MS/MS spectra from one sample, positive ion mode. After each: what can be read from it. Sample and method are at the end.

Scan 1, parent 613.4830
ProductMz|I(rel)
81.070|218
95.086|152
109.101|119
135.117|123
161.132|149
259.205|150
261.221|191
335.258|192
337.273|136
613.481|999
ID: Fragments: 335.258 C21H35O3+, 261.221 C18H29O+, 259.205 C18H27O+, 161.132 C12H17+, 95.086 C7H11+, 81.070 C6H9+. Likely formula C39H64O5 ([M+H]+, ion C39H65O5+). (p = 0.94). Elutes at 6.8 min.

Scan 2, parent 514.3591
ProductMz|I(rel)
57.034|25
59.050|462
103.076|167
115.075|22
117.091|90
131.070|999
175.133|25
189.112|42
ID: Assigned ions: 131.070 C6H11O3+, 59.050 C3H7O+. Likely formula C24H48O10 ([M+NH4]+, ion C24H52NO10+). (p = 0.98). Elutes at 6.8 min.
Possible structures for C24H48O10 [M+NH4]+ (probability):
CC(O)COC(C)COC(C)COC(C)COC(C)COC(C)COC(C)COC(C)C(=O)O (in silico) (16%)
CC(O)COC(C)COC(C)COC(C)C(=O)OC(C)COC(C)COC(C)COC(C)CO (8%)
CC(O)COC(C)COC(C)COC(C)COC(C)COC(C)COC(C)COCCC(=O)O (4%)
something else (72%)

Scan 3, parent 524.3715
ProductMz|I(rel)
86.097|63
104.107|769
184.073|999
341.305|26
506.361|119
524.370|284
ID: Fragments: 506.361 C26H53NO6P+, 184.073 C5H15NO4P+, 104.107 C5H14NO+. [M+H]+ of LPC 18:0, C26H54NO7P (rule-based lipid annotation). Elutes at 6.8 min.

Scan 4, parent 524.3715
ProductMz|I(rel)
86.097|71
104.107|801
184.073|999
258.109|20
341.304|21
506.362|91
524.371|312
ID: Fragment formulas: 184.073 C5H15NO4P+, 104.107 C5H14NO+. Fragments are those of a lysophosphatidylcholine. Mass fits LPC 18:0, C26H54NO7P, as [M+H]+. Elutes at 6.8 min.

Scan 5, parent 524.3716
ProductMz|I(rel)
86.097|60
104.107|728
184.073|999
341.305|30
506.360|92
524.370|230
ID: Peaks explained: 506.360 C26H53NO6P+, 184.073 C5H15NO4P+, 104.107 C5H14NO+. Fragments are those of a lysophosphatidylcholine. Mass fits LPC 18:0, C26H54NO7P, as [M+H]+. Elutes at 6.8 min.

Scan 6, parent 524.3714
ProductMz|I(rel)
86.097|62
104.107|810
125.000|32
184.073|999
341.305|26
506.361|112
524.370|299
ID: lysophosphatidylcholine; LPC 18:0; C26H54NO7P; [M+H]+. Elutes at 6.8 min.

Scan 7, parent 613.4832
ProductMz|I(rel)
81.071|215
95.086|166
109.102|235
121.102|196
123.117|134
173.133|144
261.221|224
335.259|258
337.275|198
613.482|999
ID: Peaks explained: 335.259 C21H35O3+, 261.221 C18H29O+, 109.102 C8H13+, 81.071 C6H9+. The ion is C39H65O5+. (p = 1.00). Elutes at 6.9 min.

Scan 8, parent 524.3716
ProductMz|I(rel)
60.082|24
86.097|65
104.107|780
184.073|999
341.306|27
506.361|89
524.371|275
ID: Assigned ions: 506.361 C26H53NO6P+, 184.073 C5H15NO4P+, 104.107 C5H14NO+. [M+H]+ of LPC 18:0, C26H54NO7P (rule-based lipid annotation). Elutes at 6.9 min.

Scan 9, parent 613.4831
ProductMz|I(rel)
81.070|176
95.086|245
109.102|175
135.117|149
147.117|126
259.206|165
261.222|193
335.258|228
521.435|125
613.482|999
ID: Fragments: 335.258 C21H35O3+, 261.222 C18H29O+, 259.206 C18H27O+, 109.102 C8H13+, 95.086 C7H11+, 81.070 C6H9+. The ion is C39H65O5+. Class: Glycerolipids. (p = 1.00). Elutes at 6.9 min.

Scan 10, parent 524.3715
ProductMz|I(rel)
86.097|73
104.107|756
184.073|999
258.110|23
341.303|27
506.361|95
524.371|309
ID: [M+H]+ of LPC 18:0, C26H54NO7P (rule-based lipid annotation). Elutes at 6.9 min.

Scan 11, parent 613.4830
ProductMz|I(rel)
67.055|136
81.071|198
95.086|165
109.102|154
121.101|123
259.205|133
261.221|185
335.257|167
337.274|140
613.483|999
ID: Likely formula C39H64O5 ([M+H]+, ion C39H65O5+). Class: Glycerolipids. (p = 0.95). Elutes at 6.9 min.

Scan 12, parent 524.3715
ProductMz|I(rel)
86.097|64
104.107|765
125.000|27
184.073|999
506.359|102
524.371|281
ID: lysophosphatidylcholine; LPC 18:0; C26H54NO7P; [M+H]+. Elutes at 6.9 min.

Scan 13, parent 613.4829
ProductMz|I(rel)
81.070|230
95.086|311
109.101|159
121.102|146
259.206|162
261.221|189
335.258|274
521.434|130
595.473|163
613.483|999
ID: Likely formula C39H64O5 ([M+H]+, ion C39H65O5+). (p = 0.93). Elutes at 6.9 min.

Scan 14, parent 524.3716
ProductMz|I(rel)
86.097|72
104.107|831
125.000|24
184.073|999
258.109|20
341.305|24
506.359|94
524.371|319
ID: Peaks explained: 184.073 C5H15NO4P+, 104.107 C5H14NO+, 86.097 C5H12N+. Fragments are those of a lysophosphatidylcholine. Mass fits LPC 18:0, C26H54NO7P, as [M+H]+. Branching and the place of the chain on the backbone are not determined. Elutes at 7.0 min.

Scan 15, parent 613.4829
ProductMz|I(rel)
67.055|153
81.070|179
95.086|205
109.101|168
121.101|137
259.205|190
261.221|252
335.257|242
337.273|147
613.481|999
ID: Likely formula C39H64O5 ([M+H]+, ion C39H65O5+). Class: Glycerolipids. (p = 0.95). Elutes at 7.0 min.

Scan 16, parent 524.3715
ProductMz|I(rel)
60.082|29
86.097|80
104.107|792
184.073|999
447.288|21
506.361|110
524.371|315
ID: Fragment formulas: 184.073 C5H15NO4P+, 104.107 C5H14NO+. [M+H]+ of LPC 18:0, C26H54NO7P (rule-based lipid annotation). Elutes at 7.0 min.

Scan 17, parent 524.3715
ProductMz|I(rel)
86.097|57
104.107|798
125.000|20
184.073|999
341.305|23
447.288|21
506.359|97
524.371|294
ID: Lipid: LPC 18:0 (C26H54NO7P, [M+H]+). Elutes at 7.0 min.

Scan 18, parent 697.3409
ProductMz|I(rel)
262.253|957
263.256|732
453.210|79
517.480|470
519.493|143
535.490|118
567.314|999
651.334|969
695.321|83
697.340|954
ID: Assigned ions: 263.256 C11H31N6O+, 262.253 C18H32N+. C38H43F2N8O3+ fits the precursor and fragments; [M+H]+ of C38H42F2N8O3. Structure not assigned. Elutes at 7.0 min.

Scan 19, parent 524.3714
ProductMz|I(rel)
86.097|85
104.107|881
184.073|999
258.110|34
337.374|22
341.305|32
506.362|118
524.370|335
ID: Main product ions: 506.362 C26H53NO6P+, 184.073 C5H15NO4P+, 104.107 C5H14NO+. Lipid: LPC 18:0 (C26H54NO7P, [M+H]+). Elutes at 7.0 min.

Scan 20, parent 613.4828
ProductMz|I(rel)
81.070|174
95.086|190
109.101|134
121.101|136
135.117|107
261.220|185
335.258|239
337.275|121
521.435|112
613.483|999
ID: Peaks explained: 337.275 C21H37O3+, 335.258 C21H35O3+, 121.101 C9H13+, 109.101 C8H13+, 95.086 C7H11+, 81.070 C6H9+. Likely formula C39H64O5 ([M+H]+, ion C39H65O5+). Class: Glycerolipids. (p = 0.96). Elutes at 7.1 min.

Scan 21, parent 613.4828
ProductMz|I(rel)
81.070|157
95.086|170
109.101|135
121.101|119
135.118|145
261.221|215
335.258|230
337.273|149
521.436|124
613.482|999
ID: Likely formula C39H64O5 ([M+H]+, ion C39H65O5+). Class: Glycerolipids. (p = 0.96). Elutes at 7.1 min.

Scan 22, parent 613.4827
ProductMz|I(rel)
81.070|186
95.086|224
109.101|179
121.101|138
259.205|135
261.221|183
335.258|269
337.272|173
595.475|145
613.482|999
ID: The ion is C39H65O5+. Class: Glycerolipids. (p = 1.00). Elutes at 7.2 min.

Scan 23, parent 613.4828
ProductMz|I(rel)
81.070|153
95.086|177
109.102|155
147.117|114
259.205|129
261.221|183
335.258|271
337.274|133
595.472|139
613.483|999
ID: The ion is C39H65O5+. Class: Glycerolipids. (p = 1.00). Elutes at 7.2 min.

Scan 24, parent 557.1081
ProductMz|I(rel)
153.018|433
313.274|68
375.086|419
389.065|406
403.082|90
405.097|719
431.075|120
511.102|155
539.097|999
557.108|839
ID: Likely formula C30H20O11 ([M+H]+, ion C30H21O11+). Class: Flavonoids. (p = 0.94). Elutes at 7.2 min.

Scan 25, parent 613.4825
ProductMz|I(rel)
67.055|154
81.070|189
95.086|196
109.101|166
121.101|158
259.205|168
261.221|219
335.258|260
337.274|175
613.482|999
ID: The ion is C39H65O5+. Class: Glycerolipids. (p = 1.00). Elutes at 7.2 min.

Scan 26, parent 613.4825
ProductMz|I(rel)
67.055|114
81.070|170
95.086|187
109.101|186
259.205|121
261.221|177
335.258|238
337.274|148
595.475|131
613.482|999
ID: The ion is C39H65O5+. Class: Glycerolipids. (p = 1.00). Elutes at 7.2 min.

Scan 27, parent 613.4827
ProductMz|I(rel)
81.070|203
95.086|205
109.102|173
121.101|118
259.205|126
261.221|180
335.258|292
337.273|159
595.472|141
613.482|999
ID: Fragment formulas: 335.258 C21H35O3+, 261.221 C18H29O+, 95.086 C7H11+, 81.070 C6H9+. The ion is C39H65O5+. (p = 1.00). Elutes at 7.3 min.

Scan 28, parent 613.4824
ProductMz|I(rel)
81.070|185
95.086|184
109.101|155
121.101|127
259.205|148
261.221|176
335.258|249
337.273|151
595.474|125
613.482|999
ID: Main product ions: 337.273 C21H37O3+, 335.258 C21H35O3+, 261.221 C18H29O+, 109.101 C8H13+, 95.086 C7H11+, 81.070 C6H9+. The ion is C39H65O5+. Class: Glycerolipids. (p = 1.00). Elutes at 7.3 min.

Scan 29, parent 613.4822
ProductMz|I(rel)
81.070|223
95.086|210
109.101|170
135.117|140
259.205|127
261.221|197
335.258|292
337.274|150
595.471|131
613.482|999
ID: The ion is C39H65O5+. Class: Glycerolipids. (p = 1.00). Elutes at 7.3 min.

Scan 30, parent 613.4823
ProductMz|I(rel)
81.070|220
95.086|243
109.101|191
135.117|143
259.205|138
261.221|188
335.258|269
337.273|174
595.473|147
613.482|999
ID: The ion is C39H65O5+. Class: Glycerolipids. (p = 1.00). Elutes at 7.3 min.

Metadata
Source: Ochna multiflora
Mass spectrometer: Orbitrap Fusion
Material: leaf
Setting: botanical garden, adult live plants
Study: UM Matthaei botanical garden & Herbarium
